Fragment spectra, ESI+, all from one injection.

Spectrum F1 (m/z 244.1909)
mz[244.191]=2 = C13H26NO3+ (precursor),
mz[212.164]=100 = C12H22NO2+,
mz[195.138]=2,
mz[194.154]=16 = C12H20NO+,
mz[184.170]=5 = C11H22NO+,
mz[177.127]=4 = C12H17O+,
mz[167.143]=15 = C11H19O+,
mz[166.159]=27 = C11H20N+,
mz[159.117]=7 = C12H15+,
mz[149.132]=34 = C11H17+,
mz[135.117]=3,
mz[121.101]=5 = C9H13+,
mz[111.080]=4 = C7H11O+,
mz[109.101]=3,
mz[107.085]=7 = C8H11+,
mz[97.065]=5 = C6H9O+,
mz[95.085]=4 = C7H11+,
mz[93.070]=8 = C7H9+,
mz[83.086]=9 = C6H11+,
mz[81.070]=8 = C6H9+
Annotation: Ion formula C13H26NO3+; adduct and structure open. Estimated probability 1.00. RT 486 s.

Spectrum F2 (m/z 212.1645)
mz[212.165]=100 = C12H22NO2+ (precursor),
mz[194.154]=23 = C12H20NO+,
mz[184.170]=13 = C11H22NO+,
mz[167.143]=21 = C11H19O+,
mz[166.159]=96 = C11H20N+,
mz[159.117]=11 = C12H15+,
mz[149.133]=66 = C11H17+,
mz[135.117]=5 = C10H15+,
mz[121.101]=15 = C9H13+,
mz[114.091]=8 = C6H12NO+,
mz[111.081]=12 = C7H11O+,
mz[110.096]=5 = C7H12N+,
mz[109.101]=8 = C8H13+,
mz[107.086]=23 = C8H11+,
mz[100.076]=8 = C5H10NO+,
mz[97.065]=12 = C6H9O+,
mz[95.086]=13 = C7H11+,
mz[93.070]=27 = C7H9+,
mz[86.060]=5 = C4H8NO+,
mz[83.086]=32 = C6H11+,
mz[81.070]=26 = C6H9+,
mz[79.054]=7 = C6H7+
Annotation: Ion formula C12H22NO2+; adduct and structure open. Estimated probability 1.00. RT 487 s.

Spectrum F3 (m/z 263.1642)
mz[263.164]=100 = C16H23O3+ (precursor),
mz[245.154]=12 = C16H21O2+,
mz[245.117]=5,
mz[227.143]=4 = C16H19O+,
mz[217.158]=5 = C15H21O+,
mz[217.123]=5 = C14H17O2+,
mz[207.101]=7 = C12H15O3+,
mz[203.143]=10 = C14H19O+,
mz[203.107]=8 = C13H15O2+,
mz[189.091]=10 = C12H13O2+,
mz[185.133]=6 = C14H17+,
mz[175.112]=4 = C12H15O+,
mz[163.075]=4 = C10H11O2+,
mz[161.096]=10 = C11H13O+,
mz[159.117]=8 = C12H15+,
mz[157.101]=5 = C12H13+,
mz[147.081]=9 = C10H11O+,
mz[143.086]=4 = C11H11+,
mz[135.081]=4 = C9H11O+,
mz[133.101]=5 = C10H13+,
mz[121.101]=4 = C9H13+,
mz[119.086]=7 = C9H11+
Annotation: Ion formula C16H23O3+; adduct and structure open. Estimated probability 1.00. RT 490 s.

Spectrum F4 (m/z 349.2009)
mz[349.201]=100 = C20H29O5+ (precursor),
mz[331.191]=55 = C20H27O4+,
mz[313.180]=25 = C20H25O3+,
mz[285.184]=19 = C19H25O2+,
mz[271.169]=22 = C18H23O2+,
mz[227.143]=17 = C16H19O+,
mz[189.127]=19 = C13H17O+,
mz[187.112]=20 = C13H15O+,
mz[161.096]=25 = C11H13O+,
mz[159.117]=18 = C12H15+,
mz[151.076]=42 = C9H11O2+,
mz[135.081]=20 = C9H11O+,
mz[123.080]=19 = C8H11O+,
mz[121.101]=19 = C9H13+,
mz[121.065]=17 = C8H9O+,
mz[119.086]=20 = C9H11+,
mz[109.101]=20 = C8H13+,
mz[109.065]=23 = C7H9O+,
mz[107.086]=24 = C8H11+,
mz[95.086]=19 = C7H11+,
mz[95.049]=19 = C6H7O+,
mz[81.070]=18 = C6H9+
Annotation: Ion formula C20H29O5+; adduct and structure open. Estimated probability 1.00. RT 490 s.

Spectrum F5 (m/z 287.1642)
mz[287.164]=100 = C18H23O3+ (precursor),
mz[269.154]=27 = C18H21O2+,
mz[245.154]=18 = C16H21O2+,
mz[241.159]=16 = C17H21O+,
mz[231.102]=53 = C14H15O3+,
mz[227.144]=20 = C16H19O+,
mz[225.127]=14 = C16H17O+,
mz[216.146]=14,
mz[205.123]=15 = C13H17O2+,
mz[203.143]=13 = C14H19O+,
mz[187.111]=15 = C13H15O+,
mz[185.096]=13 = C13H13O+,
mz[159.117]=16 = C12H15+,
mz[157.101]=14 = C12H13+,
mz[149.096]=13 = C10H13O+,
mz[145.101]=20 = C11H13+,
mz[123.080]=14 = C8H11O+,
mz[95.086]=15 = C7H11+,
mz[93.070]=14 = C7H9+,
mz[85.029]=30 = C4H5O2+,
mz[83.049]=28 = C5H7O+,
mz[81.070]=15 = C6H9+
Annotation: Ion formula C18H23O3+; adduct and structure open. Estimated probability 0.99. RT 491 s.

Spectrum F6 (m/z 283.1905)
mz[283.192]=11 = C16H27O4+ (precursor),
mz[223.169]=72 = C14H23O2+,
mz[205.159]=47 = C14H21O+,
mz[193.159]=8 = C13H21O+,
mz[187.148]=15 = C14H19+,
mz[181.122]=10 = C11H17O2+,
mz[167.107]=12 = C10H15O2+,
mz[147.117]=100 = C11H15+,
mz[145.101]=21 = C11H13+,
mz[137.096]=5 = C9H13O+,
mz[135.117]=8 = C10H15+,
mz[131.086]=5 = C10H11+,
mz[123.080]=8 = C8H11O+,
mz[121.101]=63 = C9H13+,
mz[119.086]=9 = C9H11+,
mz[111.081]=5 = C7H11O+,
mz[109.101]=5 = C8H13+,
mz[107.086]=8 = C8H11+,
mz[105.070]=12 = C8H9+,
mz[95.086]=5 = C7H11+,
mz[85.065]=18 = C5H9O+,
mz[83.086]=11 = C6H11+
Annotation: C16H27O4+; most likely C16H26O4 as [M+H]+. No structure assigned. Estimated probability 0.90. RT 492 s.

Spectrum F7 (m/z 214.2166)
mz[214.217]=100 = C13H28NO+ (precursor),
mz[197.190]=1 = C13H25O+,
mz[196.206]=4 = C13H26N+,
mz[179.179]=1,
mz[137.133]=1,
mz[123.117]=3,
mz[109.101]=9 = C8H13+,
mz[97.101]=6 = C7H13+,
mz[95.086]=19 = C7H11+,
mz[94.065]=1,
mz[85.065]=1,
mz[83.086]=7 = C6H11+,
mz[81.070]=14 = C6H9+,
mz[79.054]=1 = C6H7+
Annotation: C13H28NO+; most likely C13H27NO as [M+H]+. No structure assigned. Estimated probability 0.98. RT 493 s.
Possible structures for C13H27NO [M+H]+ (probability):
- 0.23 2-aminotridec-4-en-1-ol, CCCCCCCCC=CCC(N)CO
- 0.13 13-aminotridecan-2-one, CC(=O)CCCCCCCCCCCN
- 0.08 11-(oxiran-2-yl)undecan-1-amine, NCCCCCCCCCCCC1CO1
- 0.56 something else

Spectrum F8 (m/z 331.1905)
mz[331.191]=100 = C20H27O4+ (precursor),
mz[313.180]=28 = C20H25O3+,
mz[271.169]=12 = C18H23O2+,
mz[195.101]=21 = C11H15O3+,
mz[177.055]=17 = C10H9O3+,
mz[163.076]=28 = C10H11O2+,
mz[161.096]=13 = C11H13O+,
mz[159.081]=16 = C11H11O+,
mz[153.091]=33 = C9H13O2+,
mz[135.080]=45 = C9H11O+,
mz[133.101]=11 = C10H13+,
mz[125.096]=14 = C8H13O+,
mz[119.086]=13 = C9H11+,
mz[109.101]=11 = C8H13+,
mz[109.065]=12 = C7H9O+,
mz[107.086]=29 = C8H11+,
mz[105.070]=11 = C8H9+,
mz[95.086]=12 = C7H11+,
mz[95.049]=12 = C6H7O+,
mz[93.070]=13 = C7H9+,
mz[83.086]=12 = C6H11+,
mz[81.070]=13 = C6H9+
Annotation: Ion formula C20H27O4+; adduct and structure open. Estimated probability 1.00. RT 494 s.

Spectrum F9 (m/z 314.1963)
mz[297.170]=7 = C16H25O5+,
mz[279.159]=3,
mz[237.149]=100 = C14H21O3+,
mz[223.133]=8 = C13H19O3+,
mz[219.138]=25 = C14H19O2+,
mz[201.128]=7 = C14H17O+,
mz[195.102]=5 = C11H15O3+,
mz[191.143]=5 = C13H19O+,
mz[181.086]=2,
mz[179.107]=2,
mz[173.133]=44 = C13H17+,
mz[163.112]=27 = C11H15O+,
mz[163.076]=3,
mz[162.112]=3,
mz[145.101]=18 = C11H13+,
mz[144.102]=5,
mz[135.117]=5 = C10H15+,
mz[133.101]=10 = C10H13+,
mz[131.085]=3,
mz[121.101]=9 = C9H13+,
mz[107.086]=2,
mz[83.086]=2
Annotation: Ion formula C16H28NO5+; adduct and structure open. Estimated probability 1.00. RT 494 s.

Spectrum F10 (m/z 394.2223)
mz[394.225]=30 = C21H32NO6+ (precursor),
mz[377.197]=90 = C21H29O6+,
mz[377.158]=34,
mz[359.185]=100 = C21H27O5+,
mz[359.148]=24,
mz[345.170]=42 = C20H25O5+,
mz[341.174]=44 = C21H25O4+,
mz[331.191]=77 = C20H27O4+,
mz[327.159]=33 = C20H23O4+,
mz[317.175]=35 = C19H25O4+,
mz[313.180]=56 = C20H25O3+,
mz[299.164]=35 = C19H23O3+,
mz[285.185]=27 = C19H25O2+,
mz[271.169]=25 = C18H23O2+,
mz[159.117]=25 = C12H15+,
mz[145.102]=27 = C11H13+,
mz[135.081]=30 = C9H11O+,
mz[109.102]=26 = C8H13+,
mz[109.065]=24 = C7H9O+,
mz[107.086]=26 = C8H11+,
mz[95.086]=29 = C7H11+,
mz[81.070]=27 = C6H9+
Annotation: C21H32NO6+; most likely C21H28O6 as [M+NH4]+. No structure assigned. Estimated probability 0.94. RT 495 s.

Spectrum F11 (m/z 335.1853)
mz[335.185]=100 = C19H27O5+ (precursor),
mz[317.211]=31,
mz[317.174]=50 = C19H25O4+,
mz[303.159]=58 = C18H23O4+,
mz[289.180]=28 = C18H25O3+,
mz[271.170]=26 = C18H23O2+,
mz[257.154]=25 = C17H21O2+,
mz[163.075]=30 = C10H11O2+,
mz[159.117]=25 = C12H15+,
mz[157.101]=28 = C12H13+,
mz[149.096]=33 = C10H13O+,
mz[145.101]=28 = C11H13+,
mz[135.080]=24 = C9H11O+,
mz[133.101]=30 = C10H13+,
mz[123.080]=31 = C8H11O+,
mz[121.101]=31 = C9H13+,
mz[119.086]=26 = C9H11+,
mz[109.101]=31 = C8H13+,
mz[107.086]=31 = C8H11+,
mz[99.044]=30 = C5H7O2+,
mz[95.049]=25 = C6H7O+,
mz[93.070]=26 = C7H9+
Annotation: Ion formula C19H27O5+; adduct and structure open. Estimated probability 1.00. RT 497 s.

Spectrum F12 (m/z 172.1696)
mz[172.170]=100 = C10H22NO+ (precursor),
mz[130.159]=18 = C8H20N+,
mz[116.107]=17 = C6H14NO+,
mz[101.116]=1,
mz[100.112]=1 = C6H14N+
Annotation: C10H22NO+; most likely C10H21NO as [M+H]+. No structure assigned. Estimated probability 0.92. RT 497 s.
Possible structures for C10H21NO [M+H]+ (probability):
- 0.29 N,N-Dibutylacetamide, CCCCN(CCCC)C(C)=O
- 0.71 something else

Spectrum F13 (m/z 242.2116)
mz[242.212]=36 = C14H28NO2+ (precursor),
mz[225.185]=28 = C14H25O2+,
mz[207.175]=16 = C14H23O+,
mz[197.190]=10 = C13H25O+,
mz[189.164]=48 = C14H21+,
mz[179.180]=30 = C13H23+,
mz[149.133]=9 = C11H17+,
mz[147.117]=12 = C11H15+,
mz[133.101]=14 = C10H13+,
mz[125.096]=7 = C8H13O+,
mz[123.117]=42 = C9H15+,
mz[121.101]=8 = C9H13+,
mz[115.112]=7 = C7H15O+,
mz[111.117]=6 = C8H15+,
mz[111.081]=10 = C7H11O+,
mz[109.101]=78 = C8H13+,
mz[107.086]=17 = C8H11+,
mz[97.101]=43 = C7H13+,
mz[95.086]=100 = C7H11+,
mz[93.070]=9 = C7H9+,
mz[83.086]=54 = C6H11+,
mz[81.070]=54 = C6H9+
Annotation: Ion formula C14H28NO2+; adduct and structure open. Estimated probability 1.00. RT 498 s.

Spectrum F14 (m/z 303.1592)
mz[303.159]=100 = C18H23O4+ (precursor),
mz[286.152]=22,
mz[285.185]=13,
mz[285.149]=51 = C18H21O3+,
mz[271.145]=26,
mz[257.154]=24 = C17H21O2+,
mz[243.139]=26 = C16H19O2+,
mz[225.128]=14 = C16H17O+,
mz[215.142]=13 = C15H19O+,
mz[199.111]=13 = C14H15O+,
mz[197.133]=16 = C15H17+,
mz[183.116]=12 = C14H15+,
mz[175.111]=18 = C12H15O+,
mz[173.096]=17 = C12H13O+,
mz[161.096]=13 = C11H13O+,
mz[157.101]=13 = C12H13+,
mz[151.075]=17 = C9H11O2+,
mz[148.048]=20,
mz[147.044]=23 = C9H7O2+,
mz[121.101]=13 = C9H13+,
mz[95.086]=16 = C7H11+,
mz[95.049]=13 = C6H7O+
Annotation: Ion formula C18H23O4+; adduct and structure open. Estimated probability 0.98. RT 501 s.
Possible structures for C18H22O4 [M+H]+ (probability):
- 0.09 CC(C=CC=C(C)C(=O)O)=CC=CC=C(C)C=C(C)C(=O)O
- 0.05 CC(=O)C=CC=C(C)C=CC1=C(C)C(=O)CCC1(C)C(=O)O (in silico)
- 0.04 C#CCC1=C(C)C(O)(C=CC(C)=CC(=O)O)C(C)(C)CC1=O
- 0.82 something else

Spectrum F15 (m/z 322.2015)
mz[322.202]=17 = C18H28NO4+ (precursor),
mz[305.175]=37 = C18H25O4+,
mz[305.139]=4,
mz[287.164]=100 = C18H23O3+,
mz[269.154]=7 = C18H21O2+,
mz[259.169]=7 = C17H23O2+,
mz[259.136]=3,
mz[245.154]=3 = C16H21O2+,
mz[241.159]=7 = C17H21O+,
mz[227.143]=7 = C16H19O+,
mz[199.169]=9,
mz[189.128]=4 = C13H17O+,
mz[189.092]=5 = C12H13O2+,
mz[187.112]=9 = C13H15O+,
mz[173.097]=4,
mz[171.117]=3 = C13H15+,
mz[161.096]=3 = C11H13O+,
mz[159.117]=3 = C12H15+,
mz[145.101]=3 = C11H13+,
mz[119.086]=9 = C9H11+,
mz[105.070]=3 = C8H9+,
mz[83.049]=5
Annotation: Level 3: related to the [M+NH4]+ ion of Psilostachyin B, C=C1C(=O)OC2C1CCC(C)=C1CCC(=O)OC12C, with +C3H6 (+42.0470 Da). Likely C18H24O4, observed as [M+NH4]+. The scaffold is a hypothesis. RT 501 s.

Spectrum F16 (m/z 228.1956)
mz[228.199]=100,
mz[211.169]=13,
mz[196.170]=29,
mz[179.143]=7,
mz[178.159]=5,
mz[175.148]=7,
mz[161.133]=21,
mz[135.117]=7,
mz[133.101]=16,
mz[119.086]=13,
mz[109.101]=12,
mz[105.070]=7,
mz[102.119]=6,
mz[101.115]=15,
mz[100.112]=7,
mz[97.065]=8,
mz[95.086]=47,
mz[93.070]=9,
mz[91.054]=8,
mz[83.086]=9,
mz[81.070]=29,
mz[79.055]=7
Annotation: Unassigned. RT 504 s.

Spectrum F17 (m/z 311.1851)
mz[293.175]=31 = C17H25O4+,
mz[265.180]=35 = C16H25O3+,
mz[255.123]=16 = C13H19O5+,
mz[237.112]=82 = C13H17O4+,
mz[209.117]=100 = C12H17O3+,
mz[191.107]=8 = C12H15O2+,
mz[181.122]=8 = C11H17O2+,
mz[163.112]=12 = C11H15O+,
mz[145.102]=7 = C11H13+,
mz[135.081]=7 = C9H11O+,
mz[133.101]=8 = C10H13+,
mz[127.075]=7 = C7H11O2+,
mz[126.022]=7,
mz[123.081]=8 = C8H11O+,
mz[121.101]=8 = C9H13+,
mz[119.086]=8 = C9H11+,
mz[109.101]=7 = C8H13+,
mz[109.065]=10 = C7H9O+,
mz[107.086]=10 = C8H11+,
mz[95.086]=9 = C7H11+,
mz[93.070]=8 = C7H9+,
mz[81.070]=6 = C6H9+
Annotation: Ion formula C17H27O5+; adduct and structure open. Estimated probability 0.99. RT 505 s.

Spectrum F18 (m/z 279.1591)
mz[279.159]=24 = C16H23O4+ (precursor),
mz[262.180]=8,
mz[261.149]=13 = C16H21O3+,
mz[247.133]=11 = C15H19O3+,
mz[243.139]=8 = C16H19O2+,
mz[234.185]=11,
mz[233.154]=7 = C15H21O2+,
mz[225.128]=7 = C16H17O+,
mz[219.138]=14 = C14H19O2+,
mz[219.057]=7,
mz[205.123]=100 = C13H17O2+,
mz[197.132]=7 = C15H17+,
mz[187.112]=10 = C13H15O+,
mz[173.133]=7 = C13H17+,
mz[163.075]=9 = C10H11O2+,
mz[159.117]=7 = C12H15+,
mz[149.024]=27 = C8H5O3+,
mz[145.101]=7 = C11H13+,
mz[135.081]=7 = C9H11O+,
mz[119.086]=7 = C9H11+,
mz[109.101]=7 = C8H13+,
mz[95.086]=7 = C7H11+
Annotation: Ion formula C16H23O4+; adduct and structure open. Estimated probability 0.99. RT 506 s.

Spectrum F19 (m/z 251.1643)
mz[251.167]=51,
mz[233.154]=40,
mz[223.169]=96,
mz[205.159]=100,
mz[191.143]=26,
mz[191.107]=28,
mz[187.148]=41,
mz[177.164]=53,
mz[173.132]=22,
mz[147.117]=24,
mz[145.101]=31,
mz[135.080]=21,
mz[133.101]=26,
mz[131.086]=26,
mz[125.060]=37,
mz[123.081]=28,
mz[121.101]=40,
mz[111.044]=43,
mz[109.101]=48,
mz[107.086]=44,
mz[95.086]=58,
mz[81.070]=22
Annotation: No confident match or formula. RT 510 s.

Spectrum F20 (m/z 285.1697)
mz[253.144]=100 = C14H21O4+,
mz[240.232]=10,
mz[235.133]=45 = C14H19O3+,
mz[231.138]=13 = C15H19O2+,
mz[217.123]=8 = C14H17O2+,
mz[207.138]=10 = C13H19O2+,
mz[199.111]=8 = C14H15O+,
mz[189.127]=25 = C13H17O+,
mz[171.117]=11 = C13H15+,
mz[161.133]=27 = C12H17+,
mz[147.080]=11 = C10H11O+,
mz[135.080]=5 = C9H11O+,
mz[133.101]=8 = C10H13+,
mz[123.044]=55 = C7H7O2+,
mz[121.065]=5 = C8H9O+,
mz[119.086]=8 = C9H11+,
mz[111.044]=5 = C6H7O2+,
mz[109.101]=7 = C8H13+,
mz[107.086]=10 = C8H11+,
mz[95.086]=6 = C7H11+,
mz[93.070]=6 = C7H9+,
mz[81.070]=5 = C6H9+
Annotation: C15H25O5+; most likely C15H24O5 as [M+H]+. No structure assigned. Estimated probability 0.97. RT 515 s.

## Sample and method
Source given for the study: Ocean Environmental Samples
Instrument: Q Exactive
Method: Q Exactive LC-MS
Study: 220420 PlumesBlooms EnvMetabOrbi
Keywords: Ocean
